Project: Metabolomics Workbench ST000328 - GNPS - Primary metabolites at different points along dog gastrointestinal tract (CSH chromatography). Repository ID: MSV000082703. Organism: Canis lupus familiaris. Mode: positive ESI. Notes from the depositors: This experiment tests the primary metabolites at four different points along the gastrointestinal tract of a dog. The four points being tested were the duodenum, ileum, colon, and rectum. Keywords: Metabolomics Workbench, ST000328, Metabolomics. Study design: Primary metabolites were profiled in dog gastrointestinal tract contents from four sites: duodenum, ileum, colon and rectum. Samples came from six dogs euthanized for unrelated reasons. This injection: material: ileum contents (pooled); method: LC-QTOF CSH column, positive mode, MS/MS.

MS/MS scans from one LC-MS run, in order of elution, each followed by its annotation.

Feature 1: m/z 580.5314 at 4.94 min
562.5179 100 C36H68NO3+ (loss of H2O)
60.0445 90 C2H6NO+
282.2790 74 C18H36NO+
300.2889 62 C18H38NO2+
264.2674 56 C18H34N+
544.5009 31
318.2989 26 C18H40NO3+
580.5389 12
97.0964 10
44.0515 10
265.2577 9
67.0556 8
526.4584 8
526.5139 7
109.1047 6
83.0868 6
84.0833 6
111.1140 6
300.3681 6
79.0567 6
137.1249 6
69.0708 6
563.7939 5
544.6100 5
95.0803 5
304.2566 4
263.2359 4 C18H31O+
Annotation?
C36H70NO4+; most likely C36H69NO4 as [M+H]+. No structure assigned. Confidence 0.95.

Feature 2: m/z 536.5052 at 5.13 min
262.2537 100
264.2675 98 C18H34N+
236.2363 14 C16H30N+
252.2712 10
518.4886 8
280.2570 8
282.2801 7
500.4925 7
250.2525 5 C17H32N+
69.0709 5
263.2573 5
90.9763 4
Best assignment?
ceramide; Cer 34:2;O2; C34H65NO3; [M+H]+. Only the total of carbons and double bonds is known.

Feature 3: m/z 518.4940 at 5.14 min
264.2695 100
262.2550 85
252.2715 34
282.2763 19
280.2654 15
60.0484 15
104.1032 14
147.1203 14
237.2320 12
69.0685 10
236.2315 9
250.2467 9
128.1110 7
104.1332 6
151.1494 5
410.6959 5
396.7331 5
314.8476 5
94.0654 4 C6H8N+
Identity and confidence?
Lipid: Cer 18:1;O2/16:1 (C34H65NO3, [M+H-H2O]+).

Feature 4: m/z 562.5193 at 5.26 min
264.2680 100 C18H34N+
252.2680 12 C17H34N+
282.2792 11 C18H36NO+
What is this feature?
Fragments are those of a ceramide. Mass fits Cer 18:1;O2/18:2, C36H67NO3, as [M+H]+.

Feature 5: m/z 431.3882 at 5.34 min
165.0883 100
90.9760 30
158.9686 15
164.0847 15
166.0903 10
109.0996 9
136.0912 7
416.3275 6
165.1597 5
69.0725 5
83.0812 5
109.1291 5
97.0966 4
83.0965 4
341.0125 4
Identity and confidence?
Unassigned.

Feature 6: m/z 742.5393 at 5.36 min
601.5195 100 C39H69O4+
184.0745 40 C12H10NO+
95.0857 7 C7H11+
602.5153 7
83.0854 6 C6H11+
67.0543 6 C5H7+
480.3387 4
Identity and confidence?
The ion is C41H77NO8P+. Likely class: Glycerophospholipids. Confidence 0.99.

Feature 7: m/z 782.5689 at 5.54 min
782.5668 100 precursor
723.4923 38 C39H73NaO8P+ (loss of C3H9N)
599.4987 17
146.9810 16 C2H5NaO4P+
86.0949 9
184.0720 7
577.5073 6
526.3265 2 C26H50NNaO6P+
97.1026 2
Annotation?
Lipid PC 34:1 (C42H82NO8P, [M+Na]+); chains and positions are not fixed. Confidence 0.91.

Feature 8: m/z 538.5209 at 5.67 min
264.2685 100 C18H34N+
252.2673 14 C17H34N+
282.2787 11 C18H36NO+
Identity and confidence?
Lipid: Cer 18:1;O2/16:0 (C34H67NO3, [M+H]+).

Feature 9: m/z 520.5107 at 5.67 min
264.2687 100 C18H34N+
252.2690 13
282.2790 12 C18H36NO+
82.0671 5
What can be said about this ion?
Head-group and chain ions give ceramide: Cer 18:1;O2/16:0, C34H67NO3, [M+H-H2O]+. Double-bond positions are not determined.

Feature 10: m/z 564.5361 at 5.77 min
264.2686 100 C18H34N+
282.2783 19 C18H36NO+
252.2693 10
546.5200 4 C36H68NO2+ (loss of H2O)
What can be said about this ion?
[M+H]+ of Cer 18:1;O2/18:1, C36H69NO3 (rule-based lipid annotation). Double-bond positions are not determined.

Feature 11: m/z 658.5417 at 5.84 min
337.2733 100 C21H37O3+
361.2739 16 C23H37O3+
203.1786 16 C15H23+
623.5132 15
269.2214 12
287.2379 12
81.0682 11
125.0952 9 C8H13O+
95.0824 8
119.0795 8
85.1023 7
121.0939 7
259.2261 6 C15H31O3+
641.5120 5 C41H69O5+ (loss of NH3)
105.0665 5
71.0835 5
111.1142 5
163.1393 5
199.1422 5
331.2711 4
338.2774 4
123.1117 4
Annotation?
Tentative composition C41H72NO5+.

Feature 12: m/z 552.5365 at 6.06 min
264.2679 100 C18H34N+
282.2774 18 C18H36NO+
252.2725 9
250.2519 4 C17H32N+
Which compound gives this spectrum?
ceramide; Cer 18:1;O2/17:0; C35H69NO3; [M+H]+.

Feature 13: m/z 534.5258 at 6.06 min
264.2693 100
282.2773 17 C18H36NO+
252.2651 10
516.5193 7
265.2664 5
250.2506 5
Identity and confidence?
ceramide; Cer 18:1;O2/17:0; C35H69NO3; [M+H-H2O]+.

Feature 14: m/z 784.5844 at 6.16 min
784.5843 100 precursor
725.5087 36 C39H75NaO8P+ (loss of C3H9N)
601.5167 19
146.9817 13 C2H5NaO4P+
579.5386 6
184.0734 5
86.0949 5
726.5126 4
57.0688 4 C4H9+
441.2310 2
262.2384 2
506.3333 2
725.6791 2
71.0780 2
579.6144 2
566.4147 2 C29H61NO7P+
778.2373 1
726.6089 1
Annotation?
Tentative composition C42H84NNaO8P+. Likely class: Glycerophospholipids. Confidence 0.63.

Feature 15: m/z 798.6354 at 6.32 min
184.0733 100 C5H15NO4P+
798.6377 47 precursor
657.5677 19 C42H75NO4+•
656.5591 8
184.1371 6
655.5199 6
What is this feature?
Lipid: PC O-38:3 (C46H88NO7P, [M+H]+).

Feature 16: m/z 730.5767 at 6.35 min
589.5534 100 C39H73O3+
57.0332 20 C3H5O+
99.1163 12 C7H15+
44.0509 8
589.6752 6
308.3008 6
71.0879 5
85.1029 5
Best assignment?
The ion is C41H81NO7P+. Likely class: Glycerophospholipids. Confidence 0.93.

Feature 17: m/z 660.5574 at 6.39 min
339.2883 100 C21H39O3+
269.2247 31 C20H29+
133.0959 15
625.5048 14
203.1800 12
177.1578 11
213.1641 10
185.1275 9
361.2532 8
121.0969 7
83.0493 7 C5H7O+
287.2520 7
69.0667 7
270.2291 7
131.0825 7
175.1469 7 C13H19+
165.1688 7
313.2773 6
644.5142 6
203.2228 5
314.2737 5
111.1161 5 C8H15+
41.0397 5
269.2851 5
337.2700 4
633.6408 4
262.9224 4
177.1893 4
What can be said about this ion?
C41H74NO5+; most likely C41H70O5 as [M+NH4]+. No structure assigned. Likely class: Glycerolipids. Confidence 0.99.

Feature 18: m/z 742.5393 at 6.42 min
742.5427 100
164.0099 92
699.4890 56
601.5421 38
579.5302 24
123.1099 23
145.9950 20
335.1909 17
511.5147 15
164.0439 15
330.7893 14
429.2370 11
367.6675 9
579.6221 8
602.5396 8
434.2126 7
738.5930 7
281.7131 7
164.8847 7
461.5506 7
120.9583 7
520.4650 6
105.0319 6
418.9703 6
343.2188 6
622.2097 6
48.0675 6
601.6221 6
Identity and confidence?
No confident match or formula.

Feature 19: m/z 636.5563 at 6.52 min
339.2869 100 C21H39O3+
601.5190 91 C39H69O4+ (loss of H2O + NH3)
337.2759 54 C24H35N+•
109.0998 11 C8H13+
265.2513 10 C18H33O+
97.0977 9
79.0507 8
95.0858 8 C7H11+
97.0676 8
263.2322 7
83.0885 7
93.0666 6
292.3046 6
69.0680 5
602.5204 5
119.0794 5
99.0807 4 C6H11O+
Best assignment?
The ion is C39H74NO5+. Likely class: Glycerolipids. Confidence 1.00.

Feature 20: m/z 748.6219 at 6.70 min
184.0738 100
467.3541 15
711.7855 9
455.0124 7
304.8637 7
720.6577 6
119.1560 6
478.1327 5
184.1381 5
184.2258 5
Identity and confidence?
ether phosphatidylcholine; PC O-34:0; C42H86NO7P; [M+H]+.

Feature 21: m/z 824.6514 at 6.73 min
184.0734 100 C5H15NO4P+
824.6539 38 precursor
184.1584 19
765.6009 10
184.2224 7
492.8426 7
765.6691 5
Which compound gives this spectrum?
[M+H]+ of PC O-40:4, C48H90NO7P (rule-based lipid annotation). Sum composition; the individual chains are not resolved.

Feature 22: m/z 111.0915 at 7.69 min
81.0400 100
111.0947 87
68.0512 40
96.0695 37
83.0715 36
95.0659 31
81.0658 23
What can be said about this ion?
Unknown.
